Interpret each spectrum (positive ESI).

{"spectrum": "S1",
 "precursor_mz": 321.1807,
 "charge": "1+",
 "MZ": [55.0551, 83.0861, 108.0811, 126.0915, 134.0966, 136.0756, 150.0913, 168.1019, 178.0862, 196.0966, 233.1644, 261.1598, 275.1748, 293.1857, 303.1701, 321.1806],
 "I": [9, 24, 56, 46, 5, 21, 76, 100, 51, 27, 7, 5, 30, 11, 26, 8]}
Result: C17H25N2O4+; most likely C17H24N2O4 as [M+H]+. No structure assigned. Retention time: 3.7 min.
Annotated peaks: 321.1806 = precursor | 303.1701 = C17H23N2O3+ loss of H2O | 293.1857 = C16H25N2O3+ loss of CO | 275.1748 = C16H23N2O2+ loss of CH2O2 | 261.1598 = C15H21N2O2+ loss of C2H4O2 | 233.1644 = C14H21N2O+ loss of C3H4O3 | 196.0966 = C10H14NO3+ | 178.0862 = C10H12NO2+ | 168.1019 = C9H14NO2+ | 150.0913 = C9H12NO+ | 136.0756 = C8H10NO+ | 134.0966 = C9H12N+ | 126.0915 = C7H12NO+ | 108.0811 = C7H10N+ | 83.0861 = C6H11+ | 55.0551 = C4H7+

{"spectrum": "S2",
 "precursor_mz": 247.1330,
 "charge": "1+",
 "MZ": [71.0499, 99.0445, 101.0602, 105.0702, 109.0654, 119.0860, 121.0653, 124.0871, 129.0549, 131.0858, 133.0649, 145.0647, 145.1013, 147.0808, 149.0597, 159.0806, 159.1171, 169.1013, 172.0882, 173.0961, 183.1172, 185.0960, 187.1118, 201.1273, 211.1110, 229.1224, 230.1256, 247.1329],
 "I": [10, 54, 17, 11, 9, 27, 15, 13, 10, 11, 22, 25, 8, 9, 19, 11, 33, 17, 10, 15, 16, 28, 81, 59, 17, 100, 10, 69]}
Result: Ion formula C15H19O3+; adduct and structure open. Retention time: 3.5 min.
Annotated peaks: 247.1329 = precursor | 229.1224 = C15H17O2+ loss of H2O | 211.1110 = C15H15O+ loss of 2 H2O | 201.1273 = C14H17O+ loss of CH2O2 | 187.1118 = C13H15O+ loss of C2H4O2 | 185.0960 = C13H13O+ loss of C2H6O2 | 183.1172 = C14H15+ loss of CH2O2 + H2O | 173.0961 = C12H13O+ loss of C3H6O2 | 169.1013 = C13H13+ loss of C2H6O3 | 159.1171 = C12H15+ loss of C3H4O3 | 159.0806 = C11H11O+ loss of C4H8O2 | 149.0597 = C9H9O2+ loss of C6H10O | 147.0808 = C10H11O+ | 145.1013 = C11H13+ | 145.0647 = C10H9O+ | 133.0649 = C9H9O+ | 131.0858 = C10H11+ | 129.0549 = C6H9O3+ | 121.0653 = C8H9O+ | 119.0860 = C9H11+ | 109.0654 = C7H9O+ | 105.0702 = C8H9+ | 101.0602 = C5H9O2+ | 99.0445 = C5H7O2+ | 71.0499 = C4H7O+

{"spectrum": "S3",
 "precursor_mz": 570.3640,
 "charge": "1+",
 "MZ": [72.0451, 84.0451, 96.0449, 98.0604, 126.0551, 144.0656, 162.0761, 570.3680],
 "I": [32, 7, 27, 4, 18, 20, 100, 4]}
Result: C30H52NO9+; most likely C30H51NO9 as [M+H]+. No structure assigned. Retention time: 3.6 min.
Annotated peaks: 570.3680 = precursor | 162.0761 = C6H12NO4+ | 144.0656 = C6H10NO3+ | 126.0551 = C6H8NO2+ | 98.0604 = C5H8NO+ | 96.0449 = C5H6NO+ | 84.0451 = C4H6NO+ | 72.0451 = C3H6NO+

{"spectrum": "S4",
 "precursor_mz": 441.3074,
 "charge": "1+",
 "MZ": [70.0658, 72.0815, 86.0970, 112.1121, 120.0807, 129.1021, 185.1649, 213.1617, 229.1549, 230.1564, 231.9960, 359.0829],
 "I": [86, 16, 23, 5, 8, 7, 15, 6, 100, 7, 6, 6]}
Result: C22H41N4O5+; most likely C22H40N4O5 as [M+H]+. No structure assigned. Retention time: 3.0 min.
Ranked candidates for C22H40N4O5 [M+H]+: CCC(C)C(N)C(=O)NC(C(=O)N1CCCC1C(=O)NC(C(=O)O)C(C)CC)C(C)C (in silico): 0.13 | none of these: 0.87
Annotated peaks: 229.1549 = C11H21N2O3+ | 185.1649 = C10H21N2O+ | 129.1021 = C6H13N2O+ | 120.0807 = C8H10N+ | 112.1121 = C7H14N+ | 86.0970 = C5H12N+ | 72.0815 = C4H10N+ | 70.0658 = C4H8N+

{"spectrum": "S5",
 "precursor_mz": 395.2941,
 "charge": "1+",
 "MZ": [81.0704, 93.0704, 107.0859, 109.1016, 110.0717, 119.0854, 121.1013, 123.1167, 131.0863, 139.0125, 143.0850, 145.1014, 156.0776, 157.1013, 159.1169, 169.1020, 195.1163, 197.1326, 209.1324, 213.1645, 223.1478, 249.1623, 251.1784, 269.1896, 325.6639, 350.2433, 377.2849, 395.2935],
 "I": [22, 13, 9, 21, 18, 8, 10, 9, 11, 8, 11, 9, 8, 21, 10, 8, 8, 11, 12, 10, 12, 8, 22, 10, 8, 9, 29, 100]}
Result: Ion formula C27H39O2+; adduct and structure open. Retention time: 3.4 min.
Ranked candidates for C27H42O4 [M+H-2H2O]+: Cryptogenin, CC(CO)CCC(=O)C(C)C1C(=O)CC2C3CC=C4CC(O)CCC4(C)C3CCC21C: 0.09 | CC1=C(CCC(C)CO)OC2CC3C4CCC5CC(O)CCC5(C)C4CC(=O)C3(C)C12: 0.03 | none of these: 0.88
Annotated peaks: 395.2935 = precursor | 377.2849 = C27H37O+ loss of H2O | 269.1896 = C19H25O+ | 223.1478 = C17H19+ | 213.1645 = C16H21+ | 209.1324 = C16H17+ | 197.1326 = C15H17+ | 195.1163 = C15H15+ | 169.1020 = C13H13+ | 159.1169 = C12H15+ | 157.1013 = C12H13+ | 145.1014 = C11H13+ | 143.0850 = C11H11+ | 131.0863 = C10H11+ | 123.1167 = C9H15+ | 121.1013 = C9H13+ | 119.0854 = C9H11+ | 109.1016 = C8H13+ | 107.0859 = C8H11+ | 93.0704 = C7H9+ | 81.0704 = C6H9+

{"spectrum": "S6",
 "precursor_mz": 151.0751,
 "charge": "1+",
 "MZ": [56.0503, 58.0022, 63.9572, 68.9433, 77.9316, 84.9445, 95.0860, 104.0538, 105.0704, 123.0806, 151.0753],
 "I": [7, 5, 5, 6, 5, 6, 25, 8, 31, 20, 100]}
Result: Ion formula C9H11O2+; adduct and structure open. Retention time: 3.2 min.
Ranked candidates for C9H10O2 [M+H]+: CC1=CC(=O)C(C)=C(C)C1=O: 0.11 | 5,7-dihydrocoumarin, O=c1ccc2c(o1)CCCC2: 0.08 | spiro[4.4]non-1-ene-3,4-dione, O=C1C=CC2(CCCC2)C1=O: 0.07 | none of these: 0.74
Annotated peaks: 151.0753 = precursor | 123.0806 = C8H11O+ loss of CO | 105.0704 = C8H9+ loss of CH2O2 | 95.0860 = C7H11+ loss of C2O2

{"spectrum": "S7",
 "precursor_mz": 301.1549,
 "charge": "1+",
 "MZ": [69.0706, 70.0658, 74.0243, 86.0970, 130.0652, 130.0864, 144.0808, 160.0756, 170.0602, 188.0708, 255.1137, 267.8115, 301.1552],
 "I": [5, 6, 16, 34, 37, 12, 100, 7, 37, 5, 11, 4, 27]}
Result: Ion formula C17H21N2O3+; adduct and structure open. Retention time: 3.0 min.
Annotated peaks: 301.1552 = precursor | 255.1137 = C15H15N2O2+ loss of C2H6O | 188.0708 = C11H10NO2+ | 170.0602 = C11H8NO+ | 160.0756 = C10H10NO+ | 144.0808 = C10H10N+ | 130.0864 = C6H12NO2+ | 130.0652 = C9H8N+ | 86.0970 = C5H12N+ | 74.0243 = C2H4NO2+ | 70.0658 = C4H8N+ | 69.0706 = C5H9+

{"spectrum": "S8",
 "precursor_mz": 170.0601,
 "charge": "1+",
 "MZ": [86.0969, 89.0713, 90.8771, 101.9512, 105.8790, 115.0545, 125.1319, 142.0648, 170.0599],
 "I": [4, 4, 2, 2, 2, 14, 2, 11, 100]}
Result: Ion formula C11H8NO+; adduct and structure open. Retention time: 3.1 min.
Ranked candidates: Indoleacrylic acid, O=C(O)C=Cc1c[nH]c2ccccc12 as [M+H-H2O]+: 0.30 | 3-amino-2-naphthoic acid, Nc1cc2ccccc2cc1C(=O)O as [M+H-H2O]+: 0.03 | 3H-cyclopenta[e]indol-8-one, O=C1C=Cc2ccc3[nH]ccc3c21 as [M+H]+: 0.03 | none of these: 0.64
Annotated peaks: 170.0599 = precursor | 142.0648 = C10H8N+ loss of CO | 115.0545 = C9H7+ loss of C2HNO

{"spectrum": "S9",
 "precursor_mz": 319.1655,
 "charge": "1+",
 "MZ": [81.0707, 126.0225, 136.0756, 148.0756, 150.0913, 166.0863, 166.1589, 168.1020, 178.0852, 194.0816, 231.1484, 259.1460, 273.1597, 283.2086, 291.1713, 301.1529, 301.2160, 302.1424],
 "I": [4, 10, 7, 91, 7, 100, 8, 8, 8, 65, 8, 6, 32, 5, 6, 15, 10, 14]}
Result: C17H23N2O4+; most likely C17H22N2O4 as [M+H]+. No structure assigned. Retention time: 3.5 min.
Annotated peaks: 291.1713 = C16H23N2O3+ loss of CO | 273.1597 = C16H21N2O2+ loss of CH2O2 | 231.1484 = C14H19N2O+ loss of C3H4O3 | 194.0816 = C10H12NO3+ | 168.1020 = C9H14NO2+ | 166.1589 = C11H20N+ | 166.0863 = C9H12NO2+ | 150.0913 = C9H12NO+ | 148.0756 = C9H10NO+ | 136.0756 = C8H10NO+ | 81.0707 = C6H9+

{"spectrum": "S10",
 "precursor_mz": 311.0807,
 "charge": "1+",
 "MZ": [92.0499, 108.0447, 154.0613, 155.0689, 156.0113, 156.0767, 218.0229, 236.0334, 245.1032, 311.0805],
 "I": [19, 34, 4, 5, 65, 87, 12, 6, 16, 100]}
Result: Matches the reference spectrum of Sulfadimethoxine. Formula C12H14N4O4S, ion [M+H]+, structure COc1cc(NS(=O)(=O)c2ccc(N)cc2)nc(OC)n1. Ambiguous: Sulfadoxine (COc1ncnc(NS(=O)(=O)c2ccc(N)cc2)c1OC) fits too. Retention time: 3.6 min.
Annotated peaks: 311.0805 = precursor | 245.1032 = C12H13N4O2+ loss of H2O2S | 218.0229 = C6H8N3O4S+ loss of C6H7N | 156.0767 = C6H10N3O2+ | 156.0113 = C6H6NO2S+ | 154.0613 = C6H8N3O2+ | 108.0447 = C6H6NO+ | 92.0499 = C6H6N+

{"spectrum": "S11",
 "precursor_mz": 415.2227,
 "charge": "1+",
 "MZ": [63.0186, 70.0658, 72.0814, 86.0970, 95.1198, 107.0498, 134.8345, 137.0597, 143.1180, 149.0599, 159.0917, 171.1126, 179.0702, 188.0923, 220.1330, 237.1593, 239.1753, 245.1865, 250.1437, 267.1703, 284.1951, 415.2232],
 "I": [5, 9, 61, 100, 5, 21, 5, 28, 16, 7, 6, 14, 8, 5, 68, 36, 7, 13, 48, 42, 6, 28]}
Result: C23H31N2O5+; most likely C23H30N2O5 as [M+H]+. No structure assigned. Retention time: 3.3 min.
Ranked candidates for C23H30N2O5 [M+H]+: COc1cc(CCC(=O)NCCCCNC(=O)CCc2ccc(O)cc2)ccc1O (in silico): 0.21 | none of these: 0.79
Annotated peaks: 415.2232 = precursor | 267.1703 = C14H23N2O3+ | 250.1437 = C14H20NO3+ | 245.1865 = C12H25N2O3+ | 239.1753 = C13H23N2O2+ | 237.1593 = C13H21N2O2+ | 220.1330 = C13H18NO2+ | 188.0923 = C8H14NO4+ | 179.0702 = C10H11O3+ | 171.1126 = C8H15N2O2+ | 159.0917 = C10H11N2+ | 149.0599 = C9H9O2+ | 143.1180 = C7H15N2O+ | 137.0597 = C8H9O2+ | 107.0498 = C7H7O+ | 86.0970 = C5H12N+ | 72.0814 = C4H10N+ | 70.0658 = C4H8N+

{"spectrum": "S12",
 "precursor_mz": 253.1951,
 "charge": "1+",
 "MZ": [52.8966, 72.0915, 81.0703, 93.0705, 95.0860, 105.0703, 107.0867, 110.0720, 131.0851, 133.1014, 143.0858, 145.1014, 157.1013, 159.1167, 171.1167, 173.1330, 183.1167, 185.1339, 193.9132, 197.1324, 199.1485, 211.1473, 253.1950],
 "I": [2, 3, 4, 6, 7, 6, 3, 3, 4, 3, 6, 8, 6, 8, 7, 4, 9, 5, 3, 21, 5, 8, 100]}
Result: Ion formula C19H25+; adduct and structure open. Retention time: 3.5 min.
Annotated peaks: 253.1950 = precursor | 211.1473 = C16H19+ loss of C3H6 | 199.1485 = C15H19+ loss of C4H6 | 197.1324 = C15H17+ loss of C4H8 | 183.1167 = C14H15+ loss of C5H10 | 173.1330 = C13H17+ loss of C6H8 | 171.1167 = C13H15+ loss of C6H10 | 159.1167 = C12H15+ loss of C7H10 | 157.1013 = C12H13+ loss of C7H12 | 145.1014 = C11H13+ | 143.0858 = C11H11+ | 133.1014 = C10H13+ | 131.0851 = C10H11+ | 105.0703 = C8H9+ | 95.0860 = C7H11+ | 93.0705 = C7H9+ | 81.0703 = C6H9+

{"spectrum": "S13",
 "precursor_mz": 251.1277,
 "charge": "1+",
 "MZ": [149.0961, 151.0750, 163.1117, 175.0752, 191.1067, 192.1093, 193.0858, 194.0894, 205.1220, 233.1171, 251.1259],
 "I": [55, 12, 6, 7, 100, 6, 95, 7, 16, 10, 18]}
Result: C14H19O4+; most likely C14H18O4 as [M+H]+. No structure assigned. Retention time: 3.2 min.
Annotated peaks: 251.1259 = precursor | 233.1171 = C14H17O3+ loss of H2O | 205.1220 = C13H17O2+ loss of CH2O2 | 193.0858 = C11H13O3+ loss of C3H6O | 191.1067 = C12H15O2+ loss of C2H4O2 | 175.0752 = C11H11O2+ loss of C3H8O2 | 163.1117 = C11H15O+ loss of C3H4O3 | 151.0750 = C9H11O2+ | 149.0961 = C10H13O+

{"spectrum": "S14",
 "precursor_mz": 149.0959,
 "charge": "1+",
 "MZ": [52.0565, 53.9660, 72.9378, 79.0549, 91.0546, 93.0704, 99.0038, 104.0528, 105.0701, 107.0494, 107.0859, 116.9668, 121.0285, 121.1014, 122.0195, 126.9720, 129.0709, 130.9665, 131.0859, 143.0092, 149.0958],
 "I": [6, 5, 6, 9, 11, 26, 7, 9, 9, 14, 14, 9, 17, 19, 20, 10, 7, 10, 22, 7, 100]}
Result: Ion formula C10H13O+; adduct and structure open. Retention time: 3.7 min.
Ranked candidates for C10H12O [M+H]+: deca-2,6-dien-4-ynal, CCCC=CC#CC=CC=O: 0.11 | none of these: 0.89
Annotated peaks: 149.0958 = precursor | 131.0859 = C10H11+ loss of H2O | 121.1014 = C9H13+ loss of CO | 107.0859 = C8H11+ loss of C2H2O | 107.0494 = C7H7O+ loss of C3H6 | 105.0701 = C8H9+ loss of C2H4O | 93.0704 = C7H9+ loss of C3H4O | 91.0546 = C7H7+ loss of C3H6O | 79.0549 = C6H7+ loss of C4H6O

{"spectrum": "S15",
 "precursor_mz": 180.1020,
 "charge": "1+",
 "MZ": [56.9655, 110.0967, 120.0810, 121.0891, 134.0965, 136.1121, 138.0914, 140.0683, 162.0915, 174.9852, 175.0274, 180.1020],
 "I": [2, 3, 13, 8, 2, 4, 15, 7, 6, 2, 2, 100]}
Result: Ion formula C10H14NO2+; adduct and structure open. Retention time: 3.4 min.
Annotated peaks: 180.1020 = precursor | 162.0915 = C10H12NO+ loss of H2O | 138.0914 = C8H12NO+ loss of C2H2O | 136.1121 = C9H14N+ loss of CO2 | 134.0965 = C9H12N+ loss of CH2O2 | 121.0891 = C8H11N+• | 120.0810 = C8H10N+ loss of C2H4O2 | 110.0967 = C7H12N+ loss of C3H2O2

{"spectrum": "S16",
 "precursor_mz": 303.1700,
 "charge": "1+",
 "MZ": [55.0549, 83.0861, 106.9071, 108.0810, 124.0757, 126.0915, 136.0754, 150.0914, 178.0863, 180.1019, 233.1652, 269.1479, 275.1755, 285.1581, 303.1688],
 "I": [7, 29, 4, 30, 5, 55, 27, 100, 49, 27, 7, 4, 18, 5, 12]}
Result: Ion formula C17H23N2O3+; adduct and structure open. Retention time: 3.7 min.
Annotated peaks: 303.1688 = precursor | 275.1755 = C16H23N2O2+ loss of CO | 233.1652 = C14H21N2O+ loss of C3H2O2 | 180.1019 = C10H14NO2+ | 178.0863 = C10H12NO2+ | 150.0914 = C9H12NO+ | 136.0754 = C8H10NO+ | 126.0915 = C7H12NO+ | 124.0757 = C7H10NO+ | 108.0810 = C7H10N+ | 83.0861 = C6H11+ | 55.0549 = C4H7+

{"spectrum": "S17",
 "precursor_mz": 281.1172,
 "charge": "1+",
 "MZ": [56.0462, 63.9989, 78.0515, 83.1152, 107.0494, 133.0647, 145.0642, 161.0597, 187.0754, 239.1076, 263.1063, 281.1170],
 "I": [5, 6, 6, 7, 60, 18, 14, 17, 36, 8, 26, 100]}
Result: Ion formula C18H17O3+; adduct and structure open. Retention time: 3.3 min.
Annotated peaks: 281.1170 = precursor | 263.1063 = C18H15O2+ loss of H2O | 239.1076 = C16H15O2+ loss of C2H2O | 187.0754 = C12H11O2+ loss of C6H6O | 161.0597 = C10H9O2+ | 145.0642 = C10H9O+ | 133.0647 = C9H9O+ | 107.0494 = C7H7O+

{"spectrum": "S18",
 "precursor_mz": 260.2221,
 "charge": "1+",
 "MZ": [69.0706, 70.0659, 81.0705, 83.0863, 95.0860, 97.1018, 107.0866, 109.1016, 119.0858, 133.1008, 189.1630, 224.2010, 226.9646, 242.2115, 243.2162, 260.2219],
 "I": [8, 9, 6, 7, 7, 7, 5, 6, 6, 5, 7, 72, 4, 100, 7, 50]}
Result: C14H30NO3+; most likely C14H29NO3 as [M+H]+. No structure assigned. Likely class: Fatty Acyls. Retention time: 3.5 min.
Annotated peaks: 260.2219 = precursor | 242.2115 = C14H28NO2+ loss of H2O | 224.2010 = C14H26NO+ loss of 2 H2O | 189.1630 = C14H21+ loss of H9NO3 | 133.1008 = C10H13+ | 119.0858 = C9H11+ | 109.1016 = C8H13+ | 107.0866 = C8H11+ | 97.1018 = C7H13+ | 95.0860 = C7H11+ | 83.0863 = C6H11+ | 81.0705 = C6H9+ | 70.0659 = C4H8N+ | 69.0706 = C5H9+

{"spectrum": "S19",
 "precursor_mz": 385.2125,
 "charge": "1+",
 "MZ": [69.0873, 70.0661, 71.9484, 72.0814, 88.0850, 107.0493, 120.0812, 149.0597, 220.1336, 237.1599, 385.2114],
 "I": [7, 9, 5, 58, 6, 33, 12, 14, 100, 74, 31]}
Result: Ion formula C22H29N2O4+; adduct and structure open. Retention time: 3.3 min.
Annotated peaks: 385.2114 = precursor | 237.1599 = C13H21N2O2+ | 220.1336 = C13H18NO2+ | 149.0597 = C9H9O2+ | 120.0812 = C8H10N+ | 107.0493 = C7H7O+ | 72.0814 = C4H10N+ | 70.0661 = C4H8N+

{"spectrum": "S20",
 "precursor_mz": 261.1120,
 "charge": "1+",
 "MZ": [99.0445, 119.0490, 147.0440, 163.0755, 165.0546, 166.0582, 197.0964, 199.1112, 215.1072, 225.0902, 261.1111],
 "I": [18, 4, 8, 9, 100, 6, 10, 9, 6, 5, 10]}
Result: Ion formula C15H17O4+; adduct and structure open. Retention time: 3.4 min.
Annotated peaks: 261.1111 = precursor | 225.0902 = C15H13O2+ loss of 2 H2O | 215.1072 = C14H15O2+ loss of CH2O2 | 199.1112 = C14H15O+ loss of CH2O3 | 197.0964 = C14H13O+ loss of CH2O2 + H2O | 165.0546 = C9H9O3+ loss of C6H8O | 163.0755 = C10H11O2+ loss of C5H6O2 | 147.0440 = C9H7O2+ | 119.0490 = C8H7O+ | 99.0445 = C5H7O2+

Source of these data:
Source: Rattus norvegicus
Acquired on: Q Exactive
Sample: material: feces; time: time point 4; extract: methanol-water methanol-water (1:1); treatment: prebiotic diet (GOS and polydextrose); strain: Sprague Dawley; method: C18 reverse phase, positive mode, Q Exactive; sleep: ad libitum; latitude and longitude as deposited: 42.06 N, 87.67 W
Study: ONR Primary - Stool and Plasma
Accession: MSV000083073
